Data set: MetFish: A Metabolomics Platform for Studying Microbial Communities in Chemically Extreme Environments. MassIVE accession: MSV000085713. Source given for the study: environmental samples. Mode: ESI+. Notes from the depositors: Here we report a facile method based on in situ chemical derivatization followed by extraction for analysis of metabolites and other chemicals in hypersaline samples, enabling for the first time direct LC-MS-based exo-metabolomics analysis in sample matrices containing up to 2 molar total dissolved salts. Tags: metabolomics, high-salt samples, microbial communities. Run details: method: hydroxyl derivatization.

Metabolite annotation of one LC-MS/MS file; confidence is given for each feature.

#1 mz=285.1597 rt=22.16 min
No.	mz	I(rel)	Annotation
1	270.137	100	C16H18N2O2+•
2	285.160	57	C17H21N2O2+ precursor
3	105.034	19	C7H5O+
4	271.140	9
5	95.058	4
6	100.003	4
7	95.930	3
What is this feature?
Ion C17H21N2O2+, likely [M+H]+ of C17H20N2O2; structure open.

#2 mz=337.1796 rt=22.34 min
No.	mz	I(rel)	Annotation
1	119.086	100	C9H11+
2	91.055	14	C7H7+
3	105.034	14	C7H5O+
4	145.101	8	C11H13+
5	175.076	7	C11H11O2+
6	105.070	7	C8H9+
7	120.089	6
8	157.101	5	C12H13+
9	201.091	3
Annotation?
Tentative composition C22H25O3+.

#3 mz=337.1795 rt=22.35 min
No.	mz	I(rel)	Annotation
1	119.086	100	C9H11+
2	91.055	14	C7H7+
3	105.034	13	C7H5O+
4	145.102	8	C11H13+
5	105.070	7	C8H9+
6	175.076	6	C11H11O2+
7	120.089	5
8	157.102	4	C12H13+
9	199.112	3
Best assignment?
Tentative composition C22H25O3+.

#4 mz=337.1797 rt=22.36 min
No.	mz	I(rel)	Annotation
1	119.086	100	C9H11+
2	91.055	14	C7H7+
3	105.034	14	C7H5O+
4	145.101	9	C11H13+
5	105.070	7	C8H9+
6	175.076	6	C11H11O2+
7	120.089	5
8	157.102	4
Which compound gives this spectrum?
Tentative composition C22H25O3+.

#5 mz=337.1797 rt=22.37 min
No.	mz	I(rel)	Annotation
1	119.086	100	C9H11+
2	105.034	14	C7H5O+
3	91.055	14	C7H7+
4	145.102	8	C11H13+
5	175.076	6	C11H11O2+
6	105.070	6	C8H9+
7	120.089	5
8	157.102	4	C12H13+
9	201.092	4
Best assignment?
Tentative composition C22H25O3+.

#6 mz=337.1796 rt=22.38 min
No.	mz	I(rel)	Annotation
1	119.086	100	C9H11+
2	91.055	16	C7H7+
3	105.034	13	C7H5O+
4	145.101	9	C11H13+
5	105.070	7	C8H9+
6	175.076	6	C11H11O2+
7	120.089	5
8	157.102	4
Annotation?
Tentative composition C22H25O3+.

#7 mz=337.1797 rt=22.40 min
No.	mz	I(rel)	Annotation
1	119.086	100	C9H11+
2	105.034	15	C7H5O+
3	91.055	13	C7H7+
4	145.101	9	C11H13+
5	175.076	7	C11H11O2+
6	105.070	6	C8H9+
7	120.089	6
8	157.101	4	C12H13+
What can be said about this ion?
Tentative composition C22H25O3+.

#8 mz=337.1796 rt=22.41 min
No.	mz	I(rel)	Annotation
1	119.086	100	C9H11+
2	105.034	15	C7H5O+
3	91.055	13	C7H7+
4	145.101	8	C11H13+
5	105.070	7	C8H9+
6	175.076	5	C11H11O2+
7	120.089	5
8	199.112	3
Identity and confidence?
Tentative composition C22H25O3+.

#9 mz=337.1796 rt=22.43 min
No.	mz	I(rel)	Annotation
1	119.086	100	C9H11+
2	91.055	15	C7H7+
3	105.034	14	C7H5O+
4	145.102	8	C11H13+
5	175.076	7	C11H11O2+
6	105.070	6	C8H9+
7	120.089	5
8	157.101	4	C12H13+
9	201.092	3
Best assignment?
Tentative composition C22H25O3+.

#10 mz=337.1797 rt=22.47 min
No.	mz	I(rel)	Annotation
1	119.086	100	C9H11+
2	91.055	14	C7H7+
3	105.034	14	C7H5O+
4	145.101	8	C11H13+
5	175.076	8	C11H11O2+
6	105.070	7	C8H9+
7	120.089	6
8	157.102	4
Annotation?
Tentative composition C22H25O3+.

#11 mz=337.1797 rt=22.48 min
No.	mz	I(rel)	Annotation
1	119.086	100	C9H11+
2	105.034	16	C7H5O+
3	91.055	14	C7H7+
4	105.070	8	C8H9+
5	145.102	8	C11H13+
6	175.076	8	C11H11O2+
7	120.089	5
8	157.102	4	C12H13+
Which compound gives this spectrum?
Tentative composition C22H25O3+.

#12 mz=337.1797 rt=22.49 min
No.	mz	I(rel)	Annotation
1	119.086	100	C9H11+
2	105.034	15	C7H5O+
3	91.055	13	C7H7+
4	145.102	7	C11H13+
5	175.076	6	C11H11O2+
6	105.070	6	C8H9+
7	120.089	5
8	157.101	4	C12H13+
9	199.112	3
What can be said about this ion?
Tentative composition C22H25O3+.

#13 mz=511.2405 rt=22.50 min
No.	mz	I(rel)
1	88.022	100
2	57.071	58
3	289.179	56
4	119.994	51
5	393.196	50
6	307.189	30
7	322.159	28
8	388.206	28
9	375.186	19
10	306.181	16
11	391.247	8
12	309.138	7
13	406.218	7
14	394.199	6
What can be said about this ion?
No annotation.

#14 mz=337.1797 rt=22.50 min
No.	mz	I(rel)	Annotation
1	119.086	100	C9H11+
2	105.034	16	C7H5O+
3	91.055	13	C7H7+
4	145.102	8	C11H13+
5	105.070	7	C8H9+
6	175.076	7	C11H11O2+
7	120.089	6
8	157.101	4	C12H13+
Annotation?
Tentative composition C22H25O3+.

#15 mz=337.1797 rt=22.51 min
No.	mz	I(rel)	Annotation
1	119.086	100	C9H11+
2	91.055	14	C7H7+
3	105.034	13	C7H5O+
4	105.070	8	C8H9+
5	175.076	7	C11H11O2+
6	145.101	7	C11H13+
7	120.089	6
8	157.102	4
Which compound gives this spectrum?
Tentative composition C22H25O3+.

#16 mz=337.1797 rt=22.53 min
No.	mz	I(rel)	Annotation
1	119.086	100	C9H11+
2	91.055	14	C7H7+
3	105.034	13	C7H5O+
4	145.101	8	C11H13+
5	105.070	7	C8H9+
6	175.076	6	C11H11O2+
7	120.089	5
8	157.101	5	C12H13+
Best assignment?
Tentative composition C22H25O3+.

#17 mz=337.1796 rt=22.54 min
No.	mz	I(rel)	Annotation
1	119.086	100	C9H11+
2	91.055	14	C7H7+
3	105.034	14	C7H5O+
4	145.102	8	C11H13+
5	175.076	6	C11H11O2+
6	105.070	6	C8H9+
7	120.089	4
8	157.101	4
What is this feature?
Tentative composition C22H25O3+.

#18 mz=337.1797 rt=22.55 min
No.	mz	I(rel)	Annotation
1	119.086	100	C9H11+
2	105.034	15	C7H5O+
3	91.055	14	C7H7+
4	145.101	8	C11H13+
5	105.070	7	C8H9+
6	175.076	6	C11H11O2+
7	120.089	5
8	157.101	4
Best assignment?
Tentative composition C22H25O3+.

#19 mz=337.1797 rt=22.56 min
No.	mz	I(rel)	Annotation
1	119.086	100	C9H11+
2	105.034	16	C7H5O+
3	91.055	13	C7H7+
4	145.101	8	C11H13+
5	175.076	6	C11H11O2+
6	105.070	6	C8H9+
7	157.102	4	C12H13+
8	120.089	4
Identity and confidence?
Tentative composition C22H25O3+.

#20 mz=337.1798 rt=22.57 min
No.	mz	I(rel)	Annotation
1	119.086	100	C9H11+
2	105.034	14	C7H5O+
3	91.055	14	C7H7+
4	175.075	8	C11H11O2+
5	145.101	7	C11H13+
6	105.070	5	C8H9+
7	120.089	5
8	157.102	4
Which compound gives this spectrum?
Tentative composition C22H25O3+.
